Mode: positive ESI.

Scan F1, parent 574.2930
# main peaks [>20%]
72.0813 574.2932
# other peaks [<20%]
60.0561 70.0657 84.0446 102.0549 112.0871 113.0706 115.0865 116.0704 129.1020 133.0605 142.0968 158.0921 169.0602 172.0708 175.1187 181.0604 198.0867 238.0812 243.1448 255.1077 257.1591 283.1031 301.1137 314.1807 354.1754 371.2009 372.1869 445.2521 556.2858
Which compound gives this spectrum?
Likely formula C22H39N9O9 ([M+H]+, ion C22H40N9O9+). Class: Polypeptides. Retention 694 s.
Annotated peaks: 574.2932 precursor; 445.2521 C17H33N8O6+ (C5H7NO3 lost); 372.1869 C15H26N5O6+; 354.1754 C14H28NO9+; 314.1807 C12H28NO8+; 301.1137 C11H17N4O6+; 255.1077 C9H19O8+; 243.1448 C10H19N4O3+; 198.0867 C8H12N3O3+; 181.0604 C8H9N2O3+; 175.1187 C6H15N4O2+; 172.0708 C6H10N3O3+; 169.0602 C7H9N2O3+; 158.0921 C6H12N3O2+; 142.0968 C6H12N3O+; 133.0605 C4H9N2O3+; 129.1020 C6H13N2O+; 116.0704 C5H10NO2+; 115.0865 C5H11N2O+; 113.0706 C5H9N2O+; 112.0871 C5H10N3+; 102.0549 C4H8NO2+; 84.0446 C4H6NO+; 72.0813 C4H10N+; 70.0657 C4H8N+

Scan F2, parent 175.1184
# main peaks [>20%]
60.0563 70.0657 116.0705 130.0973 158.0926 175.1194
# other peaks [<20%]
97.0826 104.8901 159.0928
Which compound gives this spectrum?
Arginine, C6H14N4O2, [M+H]+, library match (level 2). SMILES N=C(N)NCCCC(N)C(=O)O. Belongs to Organic acids and derivatives > Carboxylic acids and derivatives. Retention 699 s.
Annotated peaks: 175.1194 precursor; 158.0926 C6H12N3O2+ (NH3 lost); 130.0973 C5H12N3O+ (CH3NO lost); 116.0705 C5H10NO2+ (piece *CCCC(N)C(=O)O); 70.0657 C4H8N+ (C2H7N3O2 lost)

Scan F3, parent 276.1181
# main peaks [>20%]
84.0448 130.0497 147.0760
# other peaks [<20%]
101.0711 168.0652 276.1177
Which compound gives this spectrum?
[M+H]+, C10H17N3O6, NC(=O)CCC(NC(=O)CCC(N)C(=O)O)C(=O)O, gamma-Glutamylglutamine [level 2] Ambiguous: Glu-Gln (NC(=O)CCC(NC(=O)C(N)CCC(=O)O)C(=O)O) fits too. Belongs to Carboxylic acids and derivatives. Retention 653 s.
Annotated peaks: 276.1177 precursor; 168.0652 C8H10NO3+ (C2H8N2O3 lost); 147.0760 C5H11N2O3+ (C5H7NO3 lost); 130.0497 C5H8NO3+ (C5H10N2O3 lost); 101.0711 C4H9N2O+ (C6H9NO5 lost); 84.0448 C4H6NO+ (C6H12N2O5 lost)

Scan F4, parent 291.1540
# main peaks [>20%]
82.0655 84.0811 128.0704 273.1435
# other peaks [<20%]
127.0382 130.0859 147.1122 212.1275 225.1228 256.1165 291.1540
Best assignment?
The ion is C12H23N2O6+. Class: Carboxylic acids and derivatives. Retention 715 s.
Annotated peaks: 291.1540 precursor; 273.1435 C12H21N2O5+ (H2O lost); 225.1228 C11H17N2O3+ (CH6O3 lost); 212.1275 C11H18NO3+ (CH5NO3 lost); 147.1122 C6H15N2O2+ (C6H8O4 lost); 130.0859 C6H12NO2+ (C6H11NO4 lost); 128.0704 C6H10NO2+ (C6H13NO4 lost); 127.0382 C6H7O3+ (C6H16N2O3 lost); 84.0811 C5H10N+; 82.0655 C5H8N+

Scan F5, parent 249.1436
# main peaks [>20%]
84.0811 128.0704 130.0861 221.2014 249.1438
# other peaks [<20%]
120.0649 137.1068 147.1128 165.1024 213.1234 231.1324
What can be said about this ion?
Likely formula C10H20N2O5 ([M+H]+, ion C10H21N2O5+). Class: Carboxylic acids and derivatives. Retention 654 s.
Annotated peaks: 249.1438 precursor; 213.1234 C10H17N2O3+ (2 H2O lost); 165.1024 C9H13N2O+ (CH8O4 lost); 147.1128 C6H15N2O2+ (C4H6O3 lost); 137.1068 C8H13N2+ (C2H8O5 lost); 130.0861 C6H12NO2+ (C4H9NO3 lost); 128.0704 C6H10NO2+ (C4H11NO3 lost); 120.0649 C4H10NO3+ (C6H11NO2 lost); 84.0811 C5H10N+ (C5H11NO5 lost)
Possible structures for C10H20N2O5 [M+H]+ (probability): NC(CCCCNCC(=O)C(O)CO)C(=O)O 28%; CC(O)C(NC(CCCCN)C(=O)O)C(=O)O (in silico) 4%; not listed 68%

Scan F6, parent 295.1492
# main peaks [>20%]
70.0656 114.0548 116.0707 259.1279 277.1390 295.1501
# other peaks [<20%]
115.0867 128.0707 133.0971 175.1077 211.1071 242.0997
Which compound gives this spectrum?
Likely formula C11H22N2O7 ([M+H]+, ion C11H23N2O7+). Retention 695 s.
Annotated peaks: 295.1501 precursor; 277.1390 C11H21N2O6+ (H2O lost); 259.1279 C11H19N2O5+ (2 H2O lost); 211.1071 C10H15N2O3+ (CH8O4 lost); 175.1077 C7H15N2O3+ (C4H8O4 lost); 133.0971 C5H13N2O2+ (C6H10O5 lost); 128.0707 C6H10NO2+ (C5H13NO5 lost); 116.0707 C5H10NO2+ (C6H13NO5 lost); 115.0867 C5H11N2O+ (C6H12O6 lost); 114.0548 C5H8NO2+ (C6H15NO5 lost); 70.0656 C4H8N+

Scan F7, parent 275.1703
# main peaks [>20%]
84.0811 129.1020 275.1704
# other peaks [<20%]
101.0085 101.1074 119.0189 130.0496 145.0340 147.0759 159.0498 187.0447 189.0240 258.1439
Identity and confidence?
Likely formula C11H22N4O4 ([M+H]+, ion C11H23N4O4+). Class: Carboxylic acids and derivatives. Retention 715 s.
Annotated peaks: 275.1704 precursor; 258.1439 C11H20N3O4+ (NH3 lost); 147.0759 C5H11N2O3+ (C6H12N2O lost); 130.0496 C5H8NO3+ (C6H15N3O lost); 129.1020 C6H13N2O+ (C5H10N2O3 lost); 101.1074 C5H13N2+ (C6H10N2O4 lost); 84.0811 C5H10N+ (C6H13N3O4 lost)
Possible structures for C11H22N4O4 [M+H]+ (probability): Lys-Gln, NCCCCC(N)C(=O)NC(CCC(N)=O)C(=O)O 48%; not listed 52%

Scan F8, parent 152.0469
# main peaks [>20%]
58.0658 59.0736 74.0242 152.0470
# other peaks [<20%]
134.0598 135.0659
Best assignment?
Unassigned. Retention 664 s.

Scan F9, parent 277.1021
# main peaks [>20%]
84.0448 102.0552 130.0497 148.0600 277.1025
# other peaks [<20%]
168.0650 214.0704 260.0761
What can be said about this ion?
C10H16N2O7, seen as [M+H]+. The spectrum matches .gamma.-Glutamyl-L-glutamic Acid, NC(CCC(=O)NC(CCC(=O)O)C(=O)O)C(=O)O (MSI level 2). Isomers are not excluded. Class: Carboxylic acids and derivatives. Retention 706 s.
Annotated peaks: 277.1025 precursor; 260.0761 C10H14NO7+ (NH3 lost); 214.0704 C9H12NO5+ (CH5NO2 lost); 168.0650 C8H10NO3+ (C2H7NO4 lost); 148.0600 C5H10NO4+ (piece *NC(CCC(=O)O)C(=O)O); 130.0497 C5H8NO3+ (piece *C(=O)CCC(N)C(=O)O); 102.0552 C4H8NO2+ (piece *CCC(N)C(=O)O); 84.0448 C4H6NO+ (C6H11NO6 lost)

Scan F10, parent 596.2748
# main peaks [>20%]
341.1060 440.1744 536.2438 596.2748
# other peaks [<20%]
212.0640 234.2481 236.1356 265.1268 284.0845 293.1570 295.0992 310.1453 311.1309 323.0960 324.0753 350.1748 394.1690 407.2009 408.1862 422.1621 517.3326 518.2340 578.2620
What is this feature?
Likely formula C22H39N9O9 ([M+Na]+, ion C22H39N9NaO9+). Class: Polypeptides. This ion alone may not settle the call. Retention 697 s.
Annotated peaks: 596.2748 precursor; 536.2438 C21H35N7NaO8+ (CH4N2O lost); 518.2340 C21H33N7NaO7+ (CH6N2O2 lost); 440.1744 C16H27N5NaO8+ (C6H12N4O lost); 422.1621 C13H24N7O9+ (C9H15N2Na lost); 323.0960 C11H16N4NaO6+; 311.1309 C8H19N6O7+; 293.1570 C9H21N6O5+; 265.1268 C10H18N4NaO3+

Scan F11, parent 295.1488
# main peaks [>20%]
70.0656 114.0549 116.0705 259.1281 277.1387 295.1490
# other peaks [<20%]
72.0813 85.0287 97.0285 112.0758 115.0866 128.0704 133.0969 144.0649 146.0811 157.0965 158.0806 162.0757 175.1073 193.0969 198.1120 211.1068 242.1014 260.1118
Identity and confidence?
Likely formula C11H22N2O7 ([M+H]+, ion C11H23N2O7+). Retention 720 s.
Annotated peaks: 295.1490 precursor; 277.1387 C11H21N2O6+ (H2O lost); 260.1118 C11H18NO6+ (H2O + NH3 lost); 259.1281 C11H19N2O5+ (2 H2O lost); 242.1014 C11H16NO5+ (2 H2O + NH3 lost); 211.1068 C10H15N2O3+ (CH8O4 lost); 198.1120 C10H16NO3+ (CH7NO4 lost); 193.0969 C10H13N2O2+ (CH10O5 lost); 175.1073 C7H15N2O3+ (C4H8O4 lost); 162.0757 C6H12NO4+ (C5H11NO3 lost); 158.0806 C7H12NO3+ (C4H11NO4 lost); 157.0965 C7H13N2O2+ (C4H10O5 lost); 146.0811 C6H12NO3+ (C5H11NO4 lost); 144.0649 C6H10NO3+ (C5H13NO4 lost); 133.0969 C5H13N2O2+ (C6H10O5 lost); 128.0704 C6H10NO2+ (C5H13NO5 lost); 116.0705 C5H10NO2+ (C6H13NO5 lost); 115.0866 C5H11N2O+ (C6H12O6 lost); 114.0549 C5H8NO2+ (C6H15NO5 lost); 112.0758 C6H10NO+ (C5H13NO6 lost); 97.0285 C5H5O2+ (C6H18N2O5 lost); 85.0287 C4H5O2+; 72.0813 C4H10N+; 70.0656 C4H8N+

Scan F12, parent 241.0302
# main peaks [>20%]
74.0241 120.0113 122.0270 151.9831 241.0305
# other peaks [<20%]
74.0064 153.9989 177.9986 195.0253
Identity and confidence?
Level 2: Cystine | C6H12N2O4S2 | [M+H]+ | NC(CSSCC(N)C(=O)O)C(=O)O. Class: Carboxylic acids and derivatives. Retention 659 s.
Annotated peaks: 241.0305 precursor; 195.0253 C5H11N2O2S2+ (CH2O2 lost); 177.9986 C5H8NO2S2+ (CH5NO2 lost); 153.9989 C3H8NO2S2+ (C3H5NO2 lost); 151.9831 C3H6NO2S2+ (C3H7NO2 lost); 122.0270 C3H8NO2S+ (C3H5NO2S lost); 120.0113 C3H6NO2S+ (C3H7NO2S lost); 74.0241 C2H4NO2+ (C4H9NO2S2 lost); 74.0064 C2H4NS+ (C4H9NO4S lost)

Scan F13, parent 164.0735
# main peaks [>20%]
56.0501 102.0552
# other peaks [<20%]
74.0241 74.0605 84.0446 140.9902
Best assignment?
S-methylmethionine, C6H14NO2S, [M]+, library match (level 2). SMILES [S+](C)(C)CCC(N)C(=O)O No standard was run, so an isomer is possible. (Organic acids and derivatives / Carboxylic acids and derivatives). Retention 691 s.
Annotated peaks: 102.0552 C4H8NO2+ (piece *CCC(N)C(=O)O); 84.0446 C4H6NO+ (C2H8OS lost); 74.0605 C3H8NO+ (C3H6OS lost); 74.0241 C2H4NO2+ (C4H10S lost); 56.0501 C3H6N+ (C3H8O2S lost)

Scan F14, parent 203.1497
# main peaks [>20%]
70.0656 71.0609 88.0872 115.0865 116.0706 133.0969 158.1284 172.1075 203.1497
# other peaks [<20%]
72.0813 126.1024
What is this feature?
[M+H]+ of Symmetric dimethylarginine (C8H18N4O2); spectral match. CN=C(NC)NCCCC(N)C(=O)O The spectrum does not separate it from N,N-dimethylarginine (CN(C)C(=N)NCCCC(N)C(=O)O). (Organic acids and derivatives / Carboxylic acids and derivatives). Retention 743 s.
Annotated peaks: 203.1497 precursor; 172.1075 C7H14N3O2+ (CH5N lost); 158.1284 C7H16N3O+ (CH3NO lost); 133.0969 C5H13N2O2+ (C3H6N2 lost); 126.1024 C6H12N3+ (C2H7NO2 lost); 116.0706 C5H10NO2+ (C3H9N3 lost); 115.0865 C5H11N2O+ (C3H8N2O lost); 88.0872 C3H10N3+ (C5H9NO2 lost); 72.0813 C4H10N+ (C4H9N3O2 lost); 71.0609 C3H7N2+ (C5H12N2O2 lost); 70.0656 C4H8N+ (C4H11N3O2 lost)

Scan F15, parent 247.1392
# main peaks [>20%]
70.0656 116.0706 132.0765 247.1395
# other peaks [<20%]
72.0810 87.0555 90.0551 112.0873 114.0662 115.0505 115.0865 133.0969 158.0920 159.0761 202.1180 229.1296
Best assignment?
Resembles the [M+H]+ spectrum of Targinine (CN=C(N)NCCCC(N)C(=O)O, m/z 189.1346); the precursor differs by +C2H2O2. That gives C9H18N4O4 ([M+H]+). The formula is firmer than the structure. Retention 718 s.
Annotated peaks: 247.1395 precursor; 229.1296 C9H17N4O3+ (H2O lost); 202.1180 C8H16N3O3+ (CH3NO lost); 158.0920 C6H12N3O2+ (C3H7NO2 lost); 133.0969 C5H13N2O2+ (C4H6N2O2 lost); 132.0765 C4H10N3O2+ (C5H9NO2 lost); 116.0706 C5H10NO2+ (C4H9N3O2 lost); 115.0865 C5H11N2O+ (C4H8N2O3 lost); 115.0505 C4H7N2O2+ (C5H12N2O2 lost); 112.0873 C5H10N3+ (C4H9NO4 lost); 72.0810 C4H10N+ (C5H9N3O4 lost); 70.0656 C4H8N+ (C5H11N3O4 lost)

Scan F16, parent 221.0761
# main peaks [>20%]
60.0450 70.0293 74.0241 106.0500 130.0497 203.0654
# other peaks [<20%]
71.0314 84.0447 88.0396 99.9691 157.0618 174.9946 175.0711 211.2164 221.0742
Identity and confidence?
Likely formula C7H12N2O6 ([M+H]+, ion C7H13N2O6+). Retention 657 s.
Annotated peaks: 221.0742 precursor; 203.0654 C7H11N2O5+ (H2O lost); 175.0711 C6H11N2O4+ (CH2O2 lost); 130.0497 C5H8NO3+ (C2H5NO3 lost); 106.0500 C3H8NO3+ (C4H5NO3 lost); 88.0396 C3H6NO2+ (C4H7NO4 lost); 84.0447 C4H6NO+ (C3H7NO5 lost); 74.0241 C2H4NO2+ (C5H9NO4 lost); 70.0293 C3H4NO+ (C4H9NO5 lost); 60.0450 C2H6NO+ (C5H7NO5 lost)
Possible structures for C7H12N2O6 [M+H]+ (probability): beta-Aspartylserine, NC(CC(=O)NC(CO)C(=O)O)C(=O)O 37%; Asp-Ser, NC(CC(=O)O)C(=O)NC(CO)C(=O)O 4%; not listed 59%

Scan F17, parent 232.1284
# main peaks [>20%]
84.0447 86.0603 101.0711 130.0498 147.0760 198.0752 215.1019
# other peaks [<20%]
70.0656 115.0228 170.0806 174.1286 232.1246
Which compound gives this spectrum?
Likely formula C9H17N3O4 ([M+H]+, ion C9H18N3O4+). Retention 654 s.
Annotated peaks: 215.1019 C9H15N2O4+ (NH3 lost); 170.0806 C8H12NO3+ (CH6N2O lost); 147.0760 C5H11N2O3+ (C4H7NO lost); 130.0498 C5H8NO3+ (C4H10N2O lost); 101.0711 C4H9N2O+ (C5H9NO3 lost); 86.0603 C4H8NO+ (C5H10N2O3 lost); 84.0447 C4H6NO+ (C5H12N2O3 lost); 70.0656 C4H8N+ (C5H10N2O4 lost)
Possible structures for C9H17N3O4 [M+H]+ (probability): 5-amino-2-(4-aminobutanoylamino)-5-oxopentanoic acid, NCCCC(=O)NC(CCC(N)=O)C(=O)O (in silico) 22%; not listed 78%

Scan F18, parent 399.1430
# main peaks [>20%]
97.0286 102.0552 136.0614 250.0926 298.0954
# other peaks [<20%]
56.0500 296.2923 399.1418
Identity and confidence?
Neutral formula C15H22N6O5S ([M+H]+); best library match S-adenosyl-L-methionine, SMILES C[S+](CCC(N)C(=O)[O-])CC1OC(n2cnc3c(N)ncnc32)C(O)C1O. A positional isomer or stereoisomer could give the same spectrum. (5-deoxyribonucleosides). Retention 723 s.
Annotated peaks: 399.1418 precursor; 250.0926 C10H12N5O3+ (piece *CC1OC(n2cnc3c(N)ncnc32)C(O)C1O); 136.0614 C5H6N5+ protonated adenine; 102.0552 C4H8NO2+; 97.0286 C5H5O2+; 56.0500 C3H6N+

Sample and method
Species: Homo sapiens
Mass spectrometer: Q-Exactive HF
Treatment: before mindfulness training (control)
Time: before training
Dataset: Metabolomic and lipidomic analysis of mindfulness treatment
